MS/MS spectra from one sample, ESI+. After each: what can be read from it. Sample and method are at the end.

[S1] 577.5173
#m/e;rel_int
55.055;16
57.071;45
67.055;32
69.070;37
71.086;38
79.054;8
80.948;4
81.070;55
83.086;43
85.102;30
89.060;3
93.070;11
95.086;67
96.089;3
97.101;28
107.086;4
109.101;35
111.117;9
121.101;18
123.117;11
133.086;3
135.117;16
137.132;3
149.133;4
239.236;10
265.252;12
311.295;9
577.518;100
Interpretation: Best ion formula, uncertain: C37H69O4+. Retention 520 s.
Fragment ions: 55.055 = C4H7+ | 57.071 = C4H9+ | 67.055 = C5H7+ | 69.070 = C5H9+ | 71.086 = C5H11+ | 79.054 = C6H7+ | 81.070 = C6H9+ | 83.086 = C6H11+ | 85.102 = C6H13+ | 93.070 = C7H9+ | 95.086 = C7H11+ | 97.101 = C7H13+ | 107.086 = C8H11+ | 109.101 = C8H13+ | 111.117 = C8H15+ | 121.101 = C9H13+ | 123.117 = C9H15+ | 135.117 = C10H15+ | 137.132 = C10H17+ | 149.133 = C11H17+ | 265.252 = C18H33O+ | 311.295 = C20H39O2+ | 577.518 = C37H69O4+ precursor

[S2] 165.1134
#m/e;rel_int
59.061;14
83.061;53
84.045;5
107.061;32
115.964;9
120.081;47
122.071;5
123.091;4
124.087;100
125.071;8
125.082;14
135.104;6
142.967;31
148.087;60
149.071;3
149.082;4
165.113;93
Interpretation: Ion formula C8H13N4+; adduct and structure open. Retention 526 s.
Fragment ions: 59.061 = C2H7N2+ (loss of C6H6N2) | 83.061 = C4H7N2+ (loss of C4H6N2) | 107.061 = C6H7N2+ (loss of C2H6N2) | 122.071 = C6H8N3+ (loss of C2H5N) | 124.087 = C6H10N3+ (loss of C2H3N) | 125.082 = C5H9N4+ (loss of C3H4) | 148.087 = C8H10N3+ (loss of NH3) | 165.113 = C8H13N4+ precursor

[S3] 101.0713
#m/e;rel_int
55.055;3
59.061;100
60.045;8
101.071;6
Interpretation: Ion C4H9N2O+, likely [M+H]+ of C4H8N2O; structure open. Likely class: Carboxylic acids and derivatives. Retention 529 s.
Fragment ions: 59.061 = C2H7N2+ (loss of C2H2O) | 60.045 = C2H6NO+ (loss of C2H3N) | 101.071 = C4H9N2O+ precursor
Chance of each structure for C4H8N2O [M+H]+: CC(=O)N(C)C=N (in silico), p=20% | none of these, p=80%

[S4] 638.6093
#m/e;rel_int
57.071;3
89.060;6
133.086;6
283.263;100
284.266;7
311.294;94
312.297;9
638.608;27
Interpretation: Ion formula C40H80NO4+; adduct and structure open. Retention 539 s.
Fragment ions: 283.263 = C18H35O2+ | 311.294 = C20H39O2+ | 638.608 = C40H80NO4+ precursor

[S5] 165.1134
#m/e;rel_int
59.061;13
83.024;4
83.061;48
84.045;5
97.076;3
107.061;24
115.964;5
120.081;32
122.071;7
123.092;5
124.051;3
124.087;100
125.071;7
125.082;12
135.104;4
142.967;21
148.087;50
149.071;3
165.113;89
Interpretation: Ion formula C8H13N4+; adduct and structure open. Retention 547 s.
Fragment ions: 59.061 = C2H7N2+ (loss of C6H6N2) | 83.061 = C4H7N2+ (loss of C4H6N2) | 107.061 = C6H7N2+ (loss of C2H6N2) | 122.071 = C6H8N3+ (loss of C2H5N) | 123.092 = C7H11N2+ (loss of CH2N2) | 124.087 = C6H10N3+ (loss of C2H3N) | 125.082 = C5H9N4+ (loss of C3H4) | 148.087 = C8H10N3+ (loss of NH3) | 165.113 = C8H13N4+ precursor

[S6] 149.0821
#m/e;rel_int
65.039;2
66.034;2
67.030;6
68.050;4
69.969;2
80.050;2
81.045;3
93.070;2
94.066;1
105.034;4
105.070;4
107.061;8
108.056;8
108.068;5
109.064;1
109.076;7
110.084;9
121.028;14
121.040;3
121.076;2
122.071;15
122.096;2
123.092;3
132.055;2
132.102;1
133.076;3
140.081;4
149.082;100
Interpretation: Ion formula C7H9N4+; adduct and structure open. Retention 551 s.
Fragment ions: 65.039 = C5H5+ (loss of C2H4N4) | 66.034 = C4H4N+ (loss of C3H5N3) | 67.030 = C3H3N2+ (loss of C4H6N2) | 68.050 = C4H6N+ (loss of C3H3N3) | 80.050 = C5H6N+ (loss of C2H3N3) | 81.045 = C4H5N2+ (loss of C3H4N2) | 94.066 = C6H8N+ (loss of CHN3) | 107.061 = C6H7N2+ (loss of CH2N2) | 108.056 = C5H6N3+ (loss of C2H3N) | 108.068 = C6H8N2+• | 109.076 = C6H9N2+ (loss of CN2) | 122.071 = C6H8N3+ (loss of HCN) | 132.055 = C7H6N3+ (loss of NH3) | 149.082 = C7H9N4+ precursor

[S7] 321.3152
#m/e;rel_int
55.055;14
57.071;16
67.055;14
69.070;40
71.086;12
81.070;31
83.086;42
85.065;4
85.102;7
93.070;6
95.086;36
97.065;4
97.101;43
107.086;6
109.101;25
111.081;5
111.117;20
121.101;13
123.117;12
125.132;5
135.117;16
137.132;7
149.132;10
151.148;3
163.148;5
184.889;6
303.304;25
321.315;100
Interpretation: Ion formula C22H41O+; adduct and structure open. Retention 552 s.
Fragment ions: 55.055 = C4H7+ | 57.071 = C4H9+ | 67.055 = C5H7+ | 69.070 = C5H9+ | 71.086 = C5H11+ | 81.070 = C6H9+ | 83.086 = C6H11+ | 85.065 = C5H9O+ | 85.102 = C6H13+ | 93.070 = C7H9+ | 95.086 = C7H11+ | 97.065 = C6H9O+ | 97.101 = C7H13+ | 107.086 = C8H11+ | 109.101 = C8H13+ | 111.081 = C7H11O+ | 111.117 = C8H15+ | 121.101 = C9H13+ | 123.117 = C9H15+ (loss of C13H26O) | 125.132 = C9H17+ (loss of C13H24O) | 135.117 = C10H15+ (loss of C12H26O) | 137.132 = C10H17+ (loss of C12H24O) | 149.132 = C11H17+ (loss of C11H24O) | 151.148 = C11H19+ (loss of C11H22O) | 163.148 = C12H19+ (loss of C10H22O) | 303.304 = C22H39+ (loss of H2O) | 321.315 = C22H41O+ precursor

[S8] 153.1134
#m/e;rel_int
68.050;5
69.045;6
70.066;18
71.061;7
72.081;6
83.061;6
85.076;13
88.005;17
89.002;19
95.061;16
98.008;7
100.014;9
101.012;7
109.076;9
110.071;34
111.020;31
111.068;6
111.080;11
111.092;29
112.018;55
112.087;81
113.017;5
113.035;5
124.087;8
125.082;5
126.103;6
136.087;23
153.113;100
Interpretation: Ion formula C7H13N4+; adduct and structure open. Retention 554 s.
Fragment ions: 68.050 = C4H6N+ (loss of C3H7N3) | 69.045 = C3H5N2+ (loss of C4H8N2) | 70.066 = C4H8N+ (loss of C3H5N3) | 71.061 = C3H7N2+ (loss of C4H6N2) | 72.081 = C4H10N+ (loss of C3H3N3) | 83.061 = C4H7N2+ (loss of C3H6N2) | 85.076 = C4H9N2+ (loss of C3H4N2) | 95.061 = C5H7N2+ (loss of C2H6N2) | 109.076 = C6H9N2+ (loss of CH4N2) | 110.071 = C5H8N3+ (loss of C2H5N) | 111.068 = C4H7N4+ (loss of C3H6) | 111.092 = C6H11N2+ (loss of CH2N2) | 112.087 = C5H10N3+ (loss of C2H3N) | 124.087 = C6H10N3+ (loss of CH3N) | 125.082 = C5H9N4+ (loss of C2H4) | 126.103 = C6H12N3+ (loss of HCN) | 136.087 = C7H10N3+ (loss of NH3) | 153.113 = C7H13N4+ precursor

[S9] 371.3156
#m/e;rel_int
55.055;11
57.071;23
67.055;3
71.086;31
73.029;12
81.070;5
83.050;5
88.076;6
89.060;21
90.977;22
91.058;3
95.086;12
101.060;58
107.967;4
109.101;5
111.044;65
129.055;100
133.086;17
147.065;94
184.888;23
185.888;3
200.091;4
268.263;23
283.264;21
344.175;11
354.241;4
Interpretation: [M+H]+ of C22H42O4. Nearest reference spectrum Di(2-ethylhexyl) adipate, C(CCC(=O)OCC(CC)CCCC)CC(=O)OCC(CC)CCCC; the fit is partial, so an isomer is as likely. Class: Fatty Acyls. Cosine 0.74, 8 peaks. Retention 555 s.
Fragment ions: 55.055 = C4H7+ | 57.071 = C4H9+ | 71.086 = C5H11+ | 83.050 = C5H7O+ | 101.060 = C5H9O2+ | 111.044 = C6H7O2+ | 129.055 = C6H9O3+ | 147.065 = C6H11O4+

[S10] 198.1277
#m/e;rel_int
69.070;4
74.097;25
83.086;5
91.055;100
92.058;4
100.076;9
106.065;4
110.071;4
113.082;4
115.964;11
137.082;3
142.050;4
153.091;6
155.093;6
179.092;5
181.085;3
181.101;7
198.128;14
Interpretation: Ion formula C14H16N+; adduct and structure open. Retention 558 s.
Fragment ions: 69.070 = C5H9+ (loss of C9H7N) | 83.086 = C6H11+ (loss of C8H5N) | 91.055 = C7H7+ (loss of C7H9N) | 181.101 = C14H13+ (loss of NH3) | 198.128 = C14H16N+ precursor

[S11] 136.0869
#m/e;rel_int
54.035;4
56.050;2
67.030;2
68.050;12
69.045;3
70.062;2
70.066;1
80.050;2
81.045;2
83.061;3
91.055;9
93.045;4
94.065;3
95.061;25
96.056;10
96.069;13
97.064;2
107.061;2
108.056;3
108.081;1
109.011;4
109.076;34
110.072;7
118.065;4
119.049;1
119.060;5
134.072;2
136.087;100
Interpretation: Ion formula C7H10N3+; adduct and structure open. Retention 561 s.
Fragment ions: 54.035 = C3H4N+ (loss of C4H6N2) | 56.050 = C3H6N+ (loss of C4H4N2) | 67.030 = C3H3N2+ (loss of C4H7N) | 68.050 = C4H6N+ (loss of C3H4N2) | 69.045 = C3H5N2+ (loss of C4H5N) | 70.066 = C4H8N+ (loss of C3H2N2) | 80.050 = C5H6N+ (loss of C2H4N2) | 81.045 = C4H5N2+ (loss of C3H5N) | 83.061 = C4H7N2+ (loss of C3H3N) | 93.045 = C5H5N2+ (loss of C2H5N) | 94.065 = C6H8N+ (loss of CH2N2) | 95.061 = C5H7N2+ (loss of C2H3N) | 96.056 = C4H6N3+ (loss of C3H4) | 107.061 = C6H7N2+ (loss of CH3N) | 108.056 = C5H6N3+ (loss of C2H4) | 109.076 = C6H9N2+ (loss of HCN) | 110.072 = C5H8N3+ (loss of C2H2) | 119.060 = C7H7N2+ (loss of NH3) | 136.087 = C7H10N3+ precursor

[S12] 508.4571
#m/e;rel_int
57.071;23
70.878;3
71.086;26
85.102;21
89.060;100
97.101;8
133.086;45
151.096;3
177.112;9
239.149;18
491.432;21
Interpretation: Ion C28H62NO6+, likely [M+NH4]+ of C28H58O6; structure open. Likely class: Organooxygen compounds. Retention 565 s.
Fragment ions: 57.071 = C4H9+ | 71.086 = C5H11+ | 85.102 = C6H13+ | 97.101 = C7H13+ | 239.149 = C10H23O6+ | 491.432 = C28H59O6+ (loss of NH3)
Chance of each structure for C28H58O6 [M+NH4]+: 2-[2-[2-[2-(2-octadecoxyethoxy)ethoxy]ethoxy]ethoxy]ethanol, CCCCCCCCCCCCCCCCCCOCCOCCOCCOCCOCCO, p=48% | none of these, p=52%

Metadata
Instrument: Q Exactive
Preparation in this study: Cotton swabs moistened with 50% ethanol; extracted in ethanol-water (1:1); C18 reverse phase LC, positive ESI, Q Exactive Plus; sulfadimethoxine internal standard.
This injection: run type: standard; method: C18 positive ESI Q Exactive Plus
Project: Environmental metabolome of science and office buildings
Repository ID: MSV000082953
